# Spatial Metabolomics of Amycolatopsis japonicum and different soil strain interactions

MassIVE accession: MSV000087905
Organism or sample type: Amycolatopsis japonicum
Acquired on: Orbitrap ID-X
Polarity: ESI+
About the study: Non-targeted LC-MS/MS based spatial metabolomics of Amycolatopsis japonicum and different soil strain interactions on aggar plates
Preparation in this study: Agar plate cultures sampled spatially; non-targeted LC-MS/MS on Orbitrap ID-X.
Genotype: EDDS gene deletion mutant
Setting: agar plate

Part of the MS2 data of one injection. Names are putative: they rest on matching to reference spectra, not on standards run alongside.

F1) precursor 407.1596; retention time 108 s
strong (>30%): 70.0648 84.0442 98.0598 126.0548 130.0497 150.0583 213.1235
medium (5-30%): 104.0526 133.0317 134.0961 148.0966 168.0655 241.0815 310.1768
Ion C15H27N4O7S+, likely [M+H]+ of C15H26N4O7S; structure open. Likely class: Carboxylic acids and derivatives.

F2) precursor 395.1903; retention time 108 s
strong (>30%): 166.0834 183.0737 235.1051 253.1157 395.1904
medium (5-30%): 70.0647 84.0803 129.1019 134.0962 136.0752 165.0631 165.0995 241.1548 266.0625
Ion C16H28N4NaO6+, likely [M+Na]+ of C16H28N4O6; structure open. Likely class: Carboxylic acids and derivatives.
Possible structures for C16H28N4O6 [M+Na]+ (probability): (Ac)2-Lys-Ala-Ala, CC(=O)NCCCCC(NC(C)=O)C(=O)NC(C)C(=O)NC(C)C(=O)O: 0.16; CC(=O)NCCCCC(NC(C)=O)C(=O)NC(CCCC(N)=O)C(=O)O (in silico): 0.03; other: 0.81

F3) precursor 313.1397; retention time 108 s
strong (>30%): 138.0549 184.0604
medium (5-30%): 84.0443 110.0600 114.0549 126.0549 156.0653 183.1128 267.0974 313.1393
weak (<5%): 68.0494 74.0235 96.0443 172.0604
The ion is C14H21N2O6+.

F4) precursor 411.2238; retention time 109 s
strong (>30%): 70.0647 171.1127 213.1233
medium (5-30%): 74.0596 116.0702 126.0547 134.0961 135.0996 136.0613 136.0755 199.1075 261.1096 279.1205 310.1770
Ion C19H31N4O6+, likely [M+H]+ of C19H30N4O6; structure open. Likely class: Polypeptides.
Possible structures for C19H30N4O6 [M+H]+ (probability): CC(O)C(N)C(=O)N1CCCC1C(=O)N1CCCC1C(=O)N1CCCC1C(=O)O (in silico): 0.22; other: 0.78

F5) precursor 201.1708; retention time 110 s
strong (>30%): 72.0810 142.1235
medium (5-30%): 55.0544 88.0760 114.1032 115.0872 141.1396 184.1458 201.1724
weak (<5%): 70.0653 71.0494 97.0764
Ion C9H21N4O+, likely [M+H]+ of C9H20N4O; structure open. Likely class: Carboxylic acids and derivatives.
Possible structures for C9H20N4O [M+H]+ (probability): N-[4-(diaminomethylideneamino)butyl]butanamide, CCCC(=O)NCCCCNC(=N)N: 0.30; other: 0.70

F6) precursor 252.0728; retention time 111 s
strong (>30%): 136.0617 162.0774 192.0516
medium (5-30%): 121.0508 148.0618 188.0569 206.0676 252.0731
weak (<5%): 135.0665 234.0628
The ion is C9H10N5O4+. Likely class: Carboxylic acids and derivatives.

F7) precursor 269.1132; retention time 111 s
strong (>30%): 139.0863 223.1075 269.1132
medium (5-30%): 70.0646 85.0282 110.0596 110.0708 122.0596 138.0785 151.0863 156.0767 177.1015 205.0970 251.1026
Ion C12H17N2O5+, likely [M+H]+ of C12H16N2O5; structure open. Likely class: Carboxylic acids and derivatives.

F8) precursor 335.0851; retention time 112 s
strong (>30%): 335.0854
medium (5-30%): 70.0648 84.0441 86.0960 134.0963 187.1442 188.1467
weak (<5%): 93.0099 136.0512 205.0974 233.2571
The ion is C13H16N2NaO7+. Likely class: Carboxylic acids and derivatives. This ion alone may not settle the call.

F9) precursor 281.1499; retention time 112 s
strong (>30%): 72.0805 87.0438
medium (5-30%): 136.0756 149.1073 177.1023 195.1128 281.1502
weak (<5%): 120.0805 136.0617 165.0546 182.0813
[M+H]+ of C14H20N2O4. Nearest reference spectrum Val-Tyr, CC(C)C(N)C(=O)NC(Cc1ccc(O)cc1)C(=O)O; the fit is partial, so an isomer is as likely. Class: Organic acids and derivatives / Carboxylic acids and derivatives.

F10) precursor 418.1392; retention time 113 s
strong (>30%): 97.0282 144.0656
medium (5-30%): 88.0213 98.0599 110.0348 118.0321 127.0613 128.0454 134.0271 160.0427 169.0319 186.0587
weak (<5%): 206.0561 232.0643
Ion C15H24N5O7S+, likely [M+H]+ of C15H23N5O7S; structure open.
Possible structures for C15H23N5O7S [M+H]+ (probability): CC(=O)NC(CCSCC1OC(n2cnc(C(N)=O)c2N)C(O)C1O)C(=O)O (in silico): 0.19; other: 0.81

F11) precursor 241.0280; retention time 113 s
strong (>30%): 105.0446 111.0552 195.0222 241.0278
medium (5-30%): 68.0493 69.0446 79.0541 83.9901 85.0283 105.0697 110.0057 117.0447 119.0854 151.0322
Ion C9H9N2O4S+, likely [M+H]+ of C9H8N2O4S; structure open.

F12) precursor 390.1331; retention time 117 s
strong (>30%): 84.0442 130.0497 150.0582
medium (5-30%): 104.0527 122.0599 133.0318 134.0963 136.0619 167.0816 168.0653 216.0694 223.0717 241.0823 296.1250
The ion is C15H24N3O7S+. Likely class: Carboxylic acids and derivatives.

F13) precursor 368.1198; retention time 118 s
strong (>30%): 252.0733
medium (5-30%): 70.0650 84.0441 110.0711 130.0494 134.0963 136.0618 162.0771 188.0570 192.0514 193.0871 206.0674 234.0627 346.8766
Ion C14H18N5O7+, likely [M+H]+ of C14H17N5O7; structure open.
Possible structures for C14H17N5O7 [M+H]+ (probability): O=C(O)CC(Nc1ncnc2c1ncn2C1CC(O)C(CO)O1)C(=O)O (in silico): 0.21; other: 0.79

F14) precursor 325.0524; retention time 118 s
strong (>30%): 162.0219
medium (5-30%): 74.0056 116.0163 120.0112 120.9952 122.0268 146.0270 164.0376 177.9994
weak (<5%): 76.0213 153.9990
[M+H]+ of N,N'-Diacetyl-L-cystine (C10H16N2O6S2); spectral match. CC(=O)NC(CSSCC(NC(C)=O)C(=O)O)C(=O)O

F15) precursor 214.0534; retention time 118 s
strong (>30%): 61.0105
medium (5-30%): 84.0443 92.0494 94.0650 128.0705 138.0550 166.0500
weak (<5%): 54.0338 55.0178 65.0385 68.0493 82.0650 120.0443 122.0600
The ion is C9H12NO3S+.

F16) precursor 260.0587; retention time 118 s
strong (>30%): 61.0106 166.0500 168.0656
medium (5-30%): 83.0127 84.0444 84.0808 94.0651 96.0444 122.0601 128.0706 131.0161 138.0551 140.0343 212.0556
Ion C10H14NO5S+, likely [M+H]+ of C10H13NO5S; structure open. Likely class: Carboxylic acids and derivatives.

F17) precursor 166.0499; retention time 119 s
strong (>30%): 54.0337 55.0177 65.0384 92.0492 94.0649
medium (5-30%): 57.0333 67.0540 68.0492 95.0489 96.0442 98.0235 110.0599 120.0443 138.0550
The ion is C8H8NO3+.

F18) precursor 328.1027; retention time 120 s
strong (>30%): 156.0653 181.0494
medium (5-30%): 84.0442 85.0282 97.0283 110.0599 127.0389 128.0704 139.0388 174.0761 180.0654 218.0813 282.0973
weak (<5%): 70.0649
Ion C14H18NO8+, likely [M+H]+ of C14H17NO8; structure open. Likely class: Carboxylic acids and derivatives.

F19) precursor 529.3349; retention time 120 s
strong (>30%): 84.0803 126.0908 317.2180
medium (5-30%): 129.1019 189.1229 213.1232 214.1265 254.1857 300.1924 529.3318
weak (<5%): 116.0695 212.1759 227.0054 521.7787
Ion C24H45N6O7+, likely [M+H]+ of C24H44N6O7; structure open. Likely class: Carboxylic acids and derivatives.

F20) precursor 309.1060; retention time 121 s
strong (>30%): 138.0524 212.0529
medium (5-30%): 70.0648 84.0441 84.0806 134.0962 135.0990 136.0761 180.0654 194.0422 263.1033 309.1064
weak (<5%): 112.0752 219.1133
Ion C12H18N2NaO6+, likely [M+Na]+ of C12H18N2O6; structure open. Likely class: Carboxylic acids and derivatives.
Possible structures for C12H18N2O6 [M+Na]+ (probability): CC(=O)NC(CCC(=O)O)C(=O)N1CCCC1C(=O)O (in silico): 0.21; other: 0.79

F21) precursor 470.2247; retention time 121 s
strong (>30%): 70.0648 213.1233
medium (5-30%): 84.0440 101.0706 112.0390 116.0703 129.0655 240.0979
The ion is C20H32N5O8+. Likely class: Polypeptides.

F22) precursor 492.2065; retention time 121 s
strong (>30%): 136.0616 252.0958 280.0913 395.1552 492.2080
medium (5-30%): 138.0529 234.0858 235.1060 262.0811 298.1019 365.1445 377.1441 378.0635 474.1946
Ion C20H31N5NaO8+, likely [M+Na]+ of C20H31N5O8; structure open. Likely class: Polypeptides.
Possible structures for C20H31N5O8 [M+Na]+ (probability): CC(=O)NC(CO)C(=O)NC(CCC(N)=O)C(=O)N1CCCC1C(=O)N1CCCC1C(=O)O (in silico): 0.16; other: 0.84

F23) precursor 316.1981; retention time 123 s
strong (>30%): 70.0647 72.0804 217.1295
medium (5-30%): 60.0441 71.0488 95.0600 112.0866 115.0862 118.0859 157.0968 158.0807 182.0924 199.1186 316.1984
Ion C13H26N5O4+, likely [M+H]+ of C13H25N5O4; structure open. Likely class: Carboxylic acids and derivatives.
Possible structures for C13H25N5O4 [M+H]+ (probability): CC(=O)NC(CCCN=C(N)N)C(=O)NC(C(=O)O)C(C)C: 0.20; other: 0.80

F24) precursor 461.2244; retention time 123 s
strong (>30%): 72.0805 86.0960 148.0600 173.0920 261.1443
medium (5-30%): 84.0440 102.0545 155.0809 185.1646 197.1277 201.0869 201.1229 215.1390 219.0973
Ion C19H33N4O9+, likely [M+H]+ of C19H32N4O9; structure open. Likely class: Polypeptides.

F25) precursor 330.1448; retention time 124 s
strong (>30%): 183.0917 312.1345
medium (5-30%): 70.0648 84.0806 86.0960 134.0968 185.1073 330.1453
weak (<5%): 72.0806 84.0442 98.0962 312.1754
Best ion formula, uncertain: C17H20N3O4+.

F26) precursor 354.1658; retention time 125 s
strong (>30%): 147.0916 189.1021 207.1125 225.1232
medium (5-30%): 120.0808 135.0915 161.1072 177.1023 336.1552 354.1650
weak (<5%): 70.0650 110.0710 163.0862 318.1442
Best ion formula, uncertain: C16H24N3O6+. This ion alone may not settle the call.

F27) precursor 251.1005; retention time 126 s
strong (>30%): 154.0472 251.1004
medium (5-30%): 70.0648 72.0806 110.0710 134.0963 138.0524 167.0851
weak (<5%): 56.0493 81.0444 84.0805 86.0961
Ion C10H16N2NaO4+, likely [M+Na]+ of C10H16N2O4; structure open.
Possible structures for C10H16N2O4 [M+Na]+ (probability): 1-[(2S)-2-acetamidopropanoyl]pyrrolidine-2-carboxylic acid, CC(=O)NC(C)C(=O)N1CCCC1C(=O)O: 0.11; Hydroxyprolyl-Proline, O=C(O)C1CCCN1C(=O)C1CC(O)CN1: 0.05; other: 0.84

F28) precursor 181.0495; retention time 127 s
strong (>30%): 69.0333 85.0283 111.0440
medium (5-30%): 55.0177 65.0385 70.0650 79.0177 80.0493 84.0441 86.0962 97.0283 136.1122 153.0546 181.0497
The ion is best explained as C9H9O4+.

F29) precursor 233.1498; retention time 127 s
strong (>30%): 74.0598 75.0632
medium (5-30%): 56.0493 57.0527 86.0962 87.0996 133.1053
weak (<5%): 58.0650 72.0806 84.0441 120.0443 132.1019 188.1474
Ion C10H21N2O4+, likely [M+H]+ of C10H20N2O4; structure open. Likely class: Carboxylic acids and derivatives.

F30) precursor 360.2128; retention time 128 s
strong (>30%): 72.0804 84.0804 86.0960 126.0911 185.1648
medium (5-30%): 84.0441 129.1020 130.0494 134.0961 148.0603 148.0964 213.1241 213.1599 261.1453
Ion C16H30N3O6+, likely [M+H]+ of C16H29N3O6; structure open. Likely class: Polypeptides.
Possible structures for C16H29N3O6 [M+H]+ (probability): Ile-Val-Glu, CCC(C)C(N)C(=O)NC(C(=O)NC(CCC(=O)O)C(=O)O)C(C)C: 0.48; Leu-Val-Glu, CC(C)CC(N)C(=O)NC(C(=O)NC(CCC(=O)O)C(=O)O)C(C)C: 0.06; Val-Ile-Glu, CCC(C)C(NC(=O)C(N)C(C)C)C(=O)NC(CCC(=O)O)C(=O)O: 0.04; other: 0.42

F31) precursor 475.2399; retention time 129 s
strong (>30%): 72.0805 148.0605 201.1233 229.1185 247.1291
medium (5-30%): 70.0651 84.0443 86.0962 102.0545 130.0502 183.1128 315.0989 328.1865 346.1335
Ion C20H35N4O9+, likely [M+H]+ of C20H34N4O9; structure open. Likely class: Polypeptides.
Possible structures for C20H34N4O9 [M+H]+ (probability): CC(C)C(NC(=O)C(N)CCC(=O)O)C(=O)NC(C(=O)NC(CCC(=O)O)C(=O)O)C(C)C (in silico): 0.20; other: 0.80

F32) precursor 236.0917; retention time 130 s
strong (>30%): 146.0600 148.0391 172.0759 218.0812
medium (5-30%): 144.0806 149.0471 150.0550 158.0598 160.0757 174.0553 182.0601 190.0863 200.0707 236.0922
Ion C12H14NO4+, likely [M+H]+ of C12H13NO4; structure open.

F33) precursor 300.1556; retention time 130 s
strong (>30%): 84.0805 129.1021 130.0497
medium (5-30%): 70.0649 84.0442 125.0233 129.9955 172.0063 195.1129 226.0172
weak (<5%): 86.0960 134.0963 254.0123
The ion is C13H22N3O5+.
Possible structures (probability): CC(=O)NC(CCC(=O)NC1CCCCNC1=O)C(=O)O as [M+H]+ (in silico): 0.19; CC(=O)NC(CCC(=O)O)C(=O)NC(CCCCN)C(=O)O as [M+H-H2O]+: 0.10; other: 0.71
